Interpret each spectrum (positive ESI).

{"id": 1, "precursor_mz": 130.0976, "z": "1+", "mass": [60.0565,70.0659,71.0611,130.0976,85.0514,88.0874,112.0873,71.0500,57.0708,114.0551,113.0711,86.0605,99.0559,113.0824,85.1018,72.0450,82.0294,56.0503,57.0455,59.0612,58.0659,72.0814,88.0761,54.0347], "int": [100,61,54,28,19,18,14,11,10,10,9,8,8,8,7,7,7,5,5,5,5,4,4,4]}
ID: Composition C5H12N3O+; not identified further. (p = 0.97). It comes off at 47 s.
Peak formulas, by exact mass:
  130.0976 = C5H12N3O+ (precursor)
  113.0711 = C5H9N2O+ (loss of NH3)
  112.0873 = C5H10N3+ (loss of H2O)
  99.0559 = C4H7N2O+ (loss of CH5N)
  88.0874 = C3H10N3+ (loss of C2H2O)
  88.0761 = C4H10NO+ (loss of CH2N2)
  86.0605 = C4H8NO+ (loss of CH4N2)
  72.0814 = C4H10N+ (loss of CH2N2O)
  72.0450 = C3H6NO+ (loss of C2H6N2)
  71.0611 = C3H7N2+ (loss of C2H5NO)
  71.0500 = C4H7O+ (loss of CH5N3)
  70.0659 = C4H8N+ (loss of CH4N2O)
  59.0612 = C2H7N2+ (loss of C3H5NO)
  58.0659 = C3H8N+ (loss of C2H4N2O)
  57.0708 = C4H9+ (loss of CH3N3O)
  57.0455 = C2H5N2+ (loss of C3H7NO)
  56.0503 = C3H6N+ (loss of C2H6N2O)
  54.0347 = C3H4N+ (loss of C2H8N2O)

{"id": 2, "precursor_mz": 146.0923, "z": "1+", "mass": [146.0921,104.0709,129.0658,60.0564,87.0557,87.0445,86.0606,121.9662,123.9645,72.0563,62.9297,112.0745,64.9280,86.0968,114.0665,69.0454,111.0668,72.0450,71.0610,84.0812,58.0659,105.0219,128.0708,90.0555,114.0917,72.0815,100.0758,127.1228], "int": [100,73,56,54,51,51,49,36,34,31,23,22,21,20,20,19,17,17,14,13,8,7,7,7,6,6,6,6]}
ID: Ion C5H12N3O2+, likely [M+H]+ of C5H11N3O2; structure open. (p = 0.95). It comes off at 49 s.
Peak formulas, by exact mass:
  146.0921 = C5H12N3O2+ (precursor)
  129.0658 = C5H9N2O2+ (loss of NH3)
  114.0665 = C4H8N3O+ (loss of CH4O)
  104.0709 = C4H10NO2+ (loss of CH2N2)
  90.0555 = C3H8NO2+ (loss of C2H4N2)
  87.0557 = C3H7N2O+ (loss of C2H5NO)
  87.0445 = C4H7O2+ (loss of CH5N3)
  86.0606 = C4H8NO+ (loss of CH4N2O)
  72.0815 = C4H10N+ (loss of CH2N2O2)
  72.0450 = C3H6NO+ (loss of C2H6N2O)
  71.0610 = C3H7N2+ (loss of C2H5NO2)
  69.0454 = C3H5N2+ (loss of C2H7NO2)
  58.0659 = C3H8N+ (loss of C2H4N2O2)

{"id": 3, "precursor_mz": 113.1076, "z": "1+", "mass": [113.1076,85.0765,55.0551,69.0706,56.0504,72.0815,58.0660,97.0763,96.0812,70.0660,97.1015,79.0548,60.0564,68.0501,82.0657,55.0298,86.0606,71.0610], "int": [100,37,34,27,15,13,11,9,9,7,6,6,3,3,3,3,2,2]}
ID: Composition C6H13N2+; not identified further. (p = 0.99). It comes off at 49 s.
Peak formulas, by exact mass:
  113.1076 = C6H13N2+ (precursor)
  97.0763 = C5H9N2+ (loss of CH4)
  96.0812 = C6H10N+ (loss of NH3)
  85.0765 = C4H9N2+ (loss of C2H4)
  82.0657 = C5H8N+ (loss of CH5N)
  72.0815 = C4H10N+ (loss of C2H3N)
  71.0610 = C3H7N2+ (loss of C3H6)
  70.0660 = C4H8N+ (loss of C2H5N)
  69.0706 = C5H9+ (loss of CH4N2)
  68.0501 = C4H6N+ (loss of C2H7N)
  58.0660 = C3H8N+ (loss of C3H5N)
  56.0504 = C3H6N+ (loss of C3H7N)
  55.0551 = C4H7+ (loss of C2H6N2)
  55.0298 = C2H3N2+ (loss of C4H10)

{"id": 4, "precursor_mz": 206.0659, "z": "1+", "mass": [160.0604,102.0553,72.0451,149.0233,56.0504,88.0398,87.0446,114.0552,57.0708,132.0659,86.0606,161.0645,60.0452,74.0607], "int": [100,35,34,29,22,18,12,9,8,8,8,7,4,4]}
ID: Ion C7H12NO6+, likely [M+H]+ of C7H11NO6; structure open. (p = 0.98). It comes off at 61 s.
Peak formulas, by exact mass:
  160.0604 = C6H10NO4+ (loss of CH2O2)
  132.0659 = C5H10NO3+ (loss of C2H2O3)
  114.0552 = C5H8NO2+ (loss of C2H4O4)
  102.0553 = C4H8NO2+ (loss of C3H4O4)
  88.0398 = C3H6NO2+ (loss of C4H6O4)
  87.0446 = C4H7O2+ (loss of C3H5NO4)
  86.0606 = C4H8NO+ (loss of C3H4O5)
  74.0607 = C3H8NO+ (loss of C4H4O5)
  72.0451 = C3H6NO+ (loss of C4H6O5)
  60.0452 = C2H6NO+ (loss of C5H6O5)
  57.0708 = C4H9+ (loss of C3H3NO6)
  56.0504 = C3H6N+ (loss of C4H6O6)
Ranked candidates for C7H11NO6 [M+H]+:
  2-[bis(carboxymethyl)amino]propanoic acid, CC(C(=O)O)N(CC(=O)O)CC(=O)O: 18%
  CC(=CN(CC(=O)O)CC(=O)O)OO: 4%
  none of these: 78%

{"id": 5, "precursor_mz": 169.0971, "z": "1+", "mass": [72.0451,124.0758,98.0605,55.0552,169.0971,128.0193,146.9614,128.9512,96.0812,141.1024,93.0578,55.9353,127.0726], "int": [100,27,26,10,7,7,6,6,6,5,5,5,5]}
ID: Composition C8H13N2O2+; not identified further. (p = 0.99). It comes off at 64 s.
Peak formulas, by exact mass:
  169.0971 = C8H13N2O2+ (precursor)
  141.1024 = C7H13N2O+ (loss of CO)
  124.0758 = C7H10NO+ (loss of CH3NO)
  98.0605 = C5H8NO+ (loss of C3H5NO)
  96.0812 = C6H10N+ (loss of C2H3NO2)
  72.0451 = C3H6NO+ (loss of C5H7NO)
  55.0552 = C4H7+ (loss of C4H6N2O2)

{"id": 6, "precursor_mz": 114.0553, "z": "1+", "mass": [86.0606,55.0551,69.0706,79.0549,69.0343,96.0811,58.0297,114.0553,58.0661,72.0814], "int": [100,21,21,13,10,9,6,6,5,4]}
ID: Composition C5H8NO2+; not identified further. (p = 1.00). It comes off at 83 s.
Peak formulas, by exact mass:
  114.0553 = C5H8NO2+ (precursor)
  86.0606 = C4H8NO+ (loss of CO)
  69.0343 = C4H5O+ (loss of CH3NO)
  58.0661 = C3H8N+ (loss of C2O2)
  58.0297 = C2H4NO+ (loss of C3H4O)
  55.0551 = C4H7+ (loss of CHNO2)
Ranked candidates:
  Glutarimide, O=C1CCCC(=O)N1 as [M+H]+: 8%
  glutaramic acid, NC(=O)CCCC(=O)O as [M+H-H2O]+: 4%
  5-aminolevulinic acid, NCC(=O)CCC(=O)O as [M+H-H2O]+: 3%
  none of these: 85%

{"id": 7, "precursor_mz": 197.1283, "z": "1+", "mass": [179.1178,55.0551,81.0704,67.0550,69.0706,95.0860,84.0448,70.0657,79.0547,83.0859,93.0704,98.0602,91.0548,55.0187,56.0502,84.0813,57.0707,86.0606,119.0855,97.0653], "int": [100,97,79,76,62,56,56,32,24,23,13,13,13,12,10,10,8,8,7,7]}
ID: Composition C10H17N2O2+; not identified further. (p = 0.93). It comes off at 105 s.
Peak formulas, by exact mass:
  179.1178 = C10H15N2O+ (loss of H2O)
  119.0855 = C9H11+ (loss of CH6N2O2)
  98.0602 = C5H8NO+ (loss of C5H9NO)
  97.0653 = C6H9O+ (loss of C4H8N2O)
  95.0860 = C7H11+ (loss of C3H6N2O2)
  93.0704 = C7H9+ (loss of C3H8N2O2)
  91.0548 = C7H7+ (loss of C3H10N2O2)
  86.0606 = C4H8NO+ (loss of C6H9NO)
  84.0813 = C5H10N+ (loss of C5H7NO2)
  84.0448 = C4H6NO+ (loss of C6H11NO)
  83.0859 = C6H11+ (loss of C4H6N2O2)
  81.0704 = C6H9+ (loss of C4H8N2O2)
  79.0547 = C6H7+ (loss of C4H10N2O2)
  70.0657 = C4H8N+ (loss of C6H9NO2)
  69.0706 = C5H9+ (loss of C5H8N2O2)
  67.0550 = C5H7+ (loss of C5H10N2O2)
  57.0707 = C4H9+ (loss of C6H8N2O2)
  56.0502 = C3H6N+ (loss of C7H11NO2)
  55.0551 = C4H7+ (loss of C6H10N2O2)
  55.0187 = C3H3O+ (loss of C7H14N2O)

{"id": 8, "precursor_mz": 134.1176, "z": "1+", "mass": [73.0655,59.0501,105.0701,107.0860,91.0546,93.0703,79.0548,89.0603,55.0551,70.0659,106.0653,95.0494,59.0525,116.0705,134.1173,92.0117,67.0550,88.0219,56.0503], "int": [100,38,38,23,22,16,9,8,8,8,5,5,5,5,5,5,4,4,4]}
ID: Composition C6H16NO2+; not identified further. (p = 0.98). It comes off at 110 s.
Peak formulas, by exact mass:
  134.1173 = C6H16NO2+ (precursor)
  89.0603 = C4H9O2+ (loss of C2H7N)
  73.0655 = C4H9O+ (loss of C2H7NO)
  70.0659 = C4H8N+ (loss of C2H8O2)
  67.0550 = C5H7+ (loss of CH9NO2)
  59.0501 = C3H7O+ (loss of C3H9NO)
  56.0503 = C3H6N+ (loss of C3H10O2)
  55.0551 = C4H7+ (loss of C2H9NO2)

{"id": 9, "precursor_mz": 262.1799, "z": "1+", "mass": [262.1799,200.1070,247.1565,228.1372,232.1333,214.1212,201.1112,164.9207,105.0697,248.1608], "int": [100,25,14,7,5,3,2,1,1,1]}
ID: Composition C16H24NO2+; not identified further. (p = 0.99). It comes off at 175 s.
Peak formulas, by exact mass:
  262.1799 = C16H24NO2+ (precursor)
  247.1565 = C15H21NO2+•
  232.1333 = C14H18NO2+ (loss of C2H6)
  200.1070 = C13H14NO+ (loss of C3H10O)
  105.0697 = C8H9+ (loss of C8H15NO2)

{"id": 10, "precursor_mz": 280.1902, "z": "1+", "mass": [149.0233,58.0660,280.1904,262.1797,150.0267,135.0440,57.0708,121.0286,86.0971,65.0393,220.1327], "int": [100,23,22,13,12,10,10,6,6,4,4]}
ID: Composition C16H26NO3+; not identified further. (p = 1.00). It comes off at 234 s.
Peak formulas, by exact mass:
  280.1904 = C16H26NO3+ (precursor)
  262.1797 = C16H24NO2+ (loss of H2O)
  220.1327 = C13H18NO2+ (loss of C3H8O)
  149.0233 = C8H5O3+ (loss of C8H21N)
  135.0440 = C8H7O2+ (loss of C8H19NO)
  121.0286 = C7H5O2+ (loss of C9H21NO)
  86.0971 = C5H12N+ (loss of C11H14O3)
  65.0393 = C5H5+
  58.0660 = C3H8N+
  57.0708 = C4H9+
Ranked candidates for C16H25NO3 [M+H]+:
  Tramadol N-Oxide, COc1cccc(C2(O)CCCCC2C[N+](C)(C)[O-])c1: 16%
  none of these: 84%

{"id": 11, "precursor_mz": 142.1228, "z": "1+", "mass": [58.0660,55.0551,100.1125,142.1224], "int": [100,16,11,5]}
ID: Composition C8H16NO+; not identified further. (p = 0.98). It comes off at 293 s.
Peak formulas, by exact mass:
  142.1224 = C8H16NO+ (precursor)
  100.1125 = C6H14N+ (loss of C2H2O)
  58.0660 = C3H8N+ (loss of C5H8O)
  55.0551 = C4H7+ (loss of C4H9NO)

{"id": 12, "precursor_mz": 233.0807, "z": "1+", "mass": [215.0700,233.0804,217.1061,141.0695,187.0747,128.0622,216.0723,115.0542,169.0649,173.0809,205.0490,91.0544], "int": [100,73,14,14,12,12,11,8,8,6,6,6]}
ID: Ion C13H13O4+, likely [M+H]+ of C13H12O4; structure open. (p = 0.95). It comes off at 329 s.
Peak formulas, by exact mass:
  233.0804 = C13H13O4+ (precursor)
  215.0700 = C13H11O3+ (loss of H2O)
  205.0490 = C11H9O4+ (loss of C2H4)
  169.0649 = C12H9O+ (loss of CH2O2 + H2O)
  141.0695 = C11H9+ (loss of C2H4O4)
  128.0622 = C10H8+•
  115.0542 = C9H7+ (loss of C4H6O4)
  91.0544 = C7H7+ (loss of C6H6O4)

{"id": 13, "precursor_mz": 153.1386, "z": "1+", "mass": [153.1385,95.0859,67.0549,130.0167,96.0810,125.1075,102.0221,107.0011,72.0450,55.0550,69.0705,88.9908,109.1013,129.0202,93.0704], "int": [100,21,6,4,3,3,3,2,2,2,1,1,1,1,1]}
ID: Composition C9H17N2+; not identified further. (p = 1.00). It comes off at 339 s.
Peak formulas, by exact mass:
  153.1385 = C9H17N2+ (precursor)
  125.1075 = C7H13N2+ (loss of C2H4)
  109.1013 = C8H13+ (loss of CH4N2)
  96.0810 = C6H10N+ (loss of C3H7N)
  95.0859 = C7H11+ (loss of C2H6N2)
  93.0704 = C7H9+ (loss of C2H8N2)
  69.0705 = C5H9+ (loss of C4H8N2)
  67.0549 = C5H7+ (loss of C4H10N2)
  55.0550 = C4H7+ (loss of C5H10N2)

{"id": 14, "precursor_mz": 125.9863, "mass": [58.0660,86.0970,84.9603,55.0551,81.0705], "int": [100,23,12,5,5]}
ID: Unassigned. It comes off at 417 s.

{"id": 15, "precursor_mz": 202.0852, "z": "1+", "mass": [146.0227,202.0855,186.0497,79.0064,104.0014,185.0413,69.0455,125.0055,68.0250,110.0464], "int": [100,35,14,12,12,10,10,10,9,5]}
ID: Ion C7H13ClN5+, likely [M+H]+ of C7H12ClN5; structure open. (p = 0.99). It comes off at 433 s.
Peak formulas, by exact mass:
  202.0855 = C7H13ClN5+ (precursor)
  69.0455 = C3H5N2+ (loss of C4H8ClN3)
Ranked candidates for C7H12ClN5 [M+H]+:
  Desethylterbuthylazine, CC(C)(C)Nc1nc(N)nc(Cl)n1: 48%
  none of these: 52%

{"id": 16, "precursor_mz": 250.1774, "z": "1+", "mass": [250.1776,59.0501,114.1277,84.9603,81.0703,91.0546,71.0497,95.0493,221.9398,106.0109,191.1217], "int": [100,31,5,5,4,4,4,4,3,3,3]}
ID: Composition C13H25NNaO2+; not identified further. Another ion of the same compound would help confirm this. (p = 0.97). It comes off at 581 s.
Peak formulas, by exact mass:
  250.1776 = C13H25NNaO2+ (precursor)
  114.1277 = C7H16N+ (loss of C6H9NaO2)
  95.0493 = C6H7O+ (loss of C7H18NNaO)
  91.0546 = C7H7+ (loss of C6H18NNaO2)
  81.0703 = C6H9+ (loss of C7H16NNaO2)
  71.0497 = C4H7O+ (loss of C9H18NNaO)
  59.0501 = C3H7O+ (loss of C10H18NNaO)

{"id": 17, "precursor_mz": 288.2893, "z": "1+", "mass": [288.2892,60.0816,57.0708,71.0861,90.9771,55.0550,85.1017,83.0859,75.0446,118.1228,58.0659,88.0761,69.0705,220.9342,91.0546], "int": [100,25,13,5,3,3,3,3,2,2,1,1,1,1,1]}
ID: Composition C17H38NO2+; not identified further. (p = 1.00). It comes off at 677 s.
Peak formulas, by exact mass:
  288.2892 = C17H38NO2+ (precursor)
  118.1228 = C6H16NO+ (loss of C11H22O)
  88.0761 = C4H10NO+
  85.1017 = C6H13+
  83.0859 = C6H11+
  75.0446 = C3H7O2+
  71.0861 = C5H11+
  69.0705 = C5H9+
  60.0816 = C3H10N+
  58.0659 = C3H8N+
  57.0708 = C4H9+
  55.0550 = C4H7+

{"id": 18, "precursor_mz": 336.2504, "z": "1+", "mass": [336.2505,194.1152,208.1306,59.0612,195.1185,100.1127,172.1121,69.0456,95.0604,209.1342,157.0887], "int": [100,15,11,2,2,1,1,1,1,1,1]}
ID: Composition C18H35NNaO3+; not identified further. Another ion of the same compound would help confirm this. (p = 0.98). It comes off at 687 s.
Peak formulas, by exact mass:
  336.2505 = C18H35NNaO3+ (precursor)
  208.1306 = C10H19NNaO2+ (loss of C8H16O)
  194.1152 = C9H17NNaO2+ (loss of C9H18O)
  100.1127 = C6H14N+

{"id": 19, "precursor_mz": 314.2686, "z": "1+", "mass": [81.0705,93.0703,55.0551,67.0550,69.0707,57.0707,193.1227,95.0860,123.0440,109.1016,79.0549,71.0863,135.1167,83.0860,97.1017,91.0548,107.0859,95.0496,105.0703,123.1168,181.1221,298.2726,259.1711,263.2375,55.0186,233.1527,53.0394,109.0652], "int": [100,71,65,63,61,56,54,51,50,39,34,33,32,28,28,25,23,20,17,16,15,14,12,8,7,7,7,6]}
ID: Composition C18H36NO3+; not identified further. (p = 1.00). It comes off at 692 s.
Peak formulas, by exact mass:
  135.1167 = C10H15+ (loss of C8H21NO3)
  123.1168 = C9H15+ (loss of C9H21NO3)
  123.0440 = C7H7O2+ (loss of C11H29NO)
  109.1016 = C8H13+
  109.0652 = C7H9O+
  107.0859 = C8H11+
  105.0703 = C8H9+
  97.1017 = C7H13+
  95.0860 = C7H11+
  95.0496 = C6H7O+
  93.0703 = C7H9+
  91.0548 = C7H7+
  83.0860 = C6H11+
  81.0705 = C6H9+
  79.0549 = C6H7+
  71.0863 = C5H11+
  69.0707 = C5H9+
  67.0550 = C5H7+
  57.0707 = C4H9+
  55.0551 = C4H7+
  55.0186 = C3H3O+
  53.0394 = C4H5+

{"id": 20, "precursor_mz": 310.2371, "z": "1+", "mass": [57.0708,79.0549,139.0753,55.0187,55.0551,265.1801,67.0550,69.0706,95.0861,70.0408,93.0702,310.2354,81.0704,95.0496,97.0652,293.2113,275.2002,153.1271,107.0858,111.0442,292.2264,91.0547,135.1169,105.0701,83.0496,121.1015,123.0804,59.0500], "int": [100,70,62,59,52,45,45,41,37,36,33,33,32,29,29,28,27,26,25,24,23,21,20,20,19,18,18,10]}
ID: Composition C18H32NO3+; not identified further. (p = 1.00). It comes off at 694 s.
Peak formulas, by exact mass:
  310.2354 = C18H32NO3+ (precursor)
  293.2113 = C18H29O3+ (loss of NH3)
  275.2002 = C18H27O2+ (loss of H2O + NH3)
  265.1801 = C16H25O3+ (loss of C2H7N)
  153.1271 = C10H17O+ (loss of C8H15NO2)
  139.0753 = C8H11O2+ (loss of C10H21NO)
  135.1169 = C10H15+ (loss of C8H17NO3)
  123.0804 = C8H11O+ (loss of C10H21NO2)
  121.1015 = C9H13+ (loss of C9H19NO3)
  111.0442 = C6H7O2+ (loss of C12H25NO)
  107.0858 = C8H11+
  105.0701 = C8H9+
  97.0652 = C6H9O+
  95.0861 = C7H11+
  95.0496 = C6H7O+
  93.0702 = C7H9+
  91.0547 = C7H7+
  83.0496 = C5H7O+
  81.0704 = C6H9+
  79.0549 = C6H7+
  69.0706 = C5H9+
  67.0550 = C5H7+
  59.0500 = C3H7O+
  57.0708 = C4H9+
  55.0551 = C4H7+
  55.0187 = C3H3O+

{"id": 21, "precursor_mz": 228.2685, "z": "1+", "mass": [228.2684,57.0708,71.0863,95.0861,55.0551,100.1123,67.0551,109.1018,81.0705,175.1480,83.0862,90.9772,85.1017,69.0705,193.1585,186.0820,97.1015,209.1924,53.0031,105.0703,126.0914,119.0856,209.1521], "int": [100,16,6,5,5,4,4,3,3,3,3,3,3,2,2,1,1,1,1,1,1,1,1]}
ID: Composition C15H34N+; not identified further. (p = 1.00). It comes off at 698 s.
Peak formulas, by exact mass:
  228.2684 = C15H34N+ (precursor)
  97.1015 = C7H13+ (loss of C8H21N)
  85.1017 = C6H13+ (loss of C9H21N)
  83.0862 = C6H11+ (loss of C9H23N)
  71.0863 = C5H11+ (loss of C10H23N)
  69.0705 = C5H9+ (loss of C10H25N)
  57.0708 = C4H9+ (loss of C11H25N)
  55.0551 = C4H7+ (loss of C11H27N)

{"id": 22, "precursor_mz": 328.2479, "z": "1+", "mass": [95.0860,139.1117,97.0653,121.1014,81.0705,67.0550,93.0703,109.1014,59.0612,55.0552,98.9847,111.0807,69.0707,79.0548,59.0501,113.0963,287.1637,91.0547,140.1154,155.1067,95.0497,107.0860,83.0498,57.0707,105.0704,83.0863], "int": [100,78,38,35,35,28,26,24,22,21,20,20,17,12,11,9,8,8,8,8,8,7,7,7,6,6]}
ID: Ion C18H34NO4+, likely [M+NH4]+ of C18H30O4; structure open. (p = 0.97). It comes off at 699 s.
Peak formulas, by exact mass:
  155.1067 = C9H15O2+ (loss of C9H19NO2)
  139.1117 = C9H15O+ (loss of C9H19NO3)
  121.1014 = C9H13+
  113.0963 = C7H13O+
  111.0807 = C7H11O+
  109.1014 = C8H13+
  107.0860 = C8H11+
  105.0704 = C8H9+
  97.0653 = C6H9O+
  95.0860 = C7H11+
  95.0497 = C6H7O+
  93.0703 = C7H9+
  91.0547 = C7H7+
  83.0863 = C6H11+
  83.0498 = C5H7O+
  81.0705 = C6H9+
  79.0548 = C6H7+
  69.0707 = C5H9+
  67.0550 = C5H7+
  59.0501 = C3H7O+
  57.0707 = C4H9+
  55.0552 = C4H7+

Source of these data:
Source given for the study: Water
This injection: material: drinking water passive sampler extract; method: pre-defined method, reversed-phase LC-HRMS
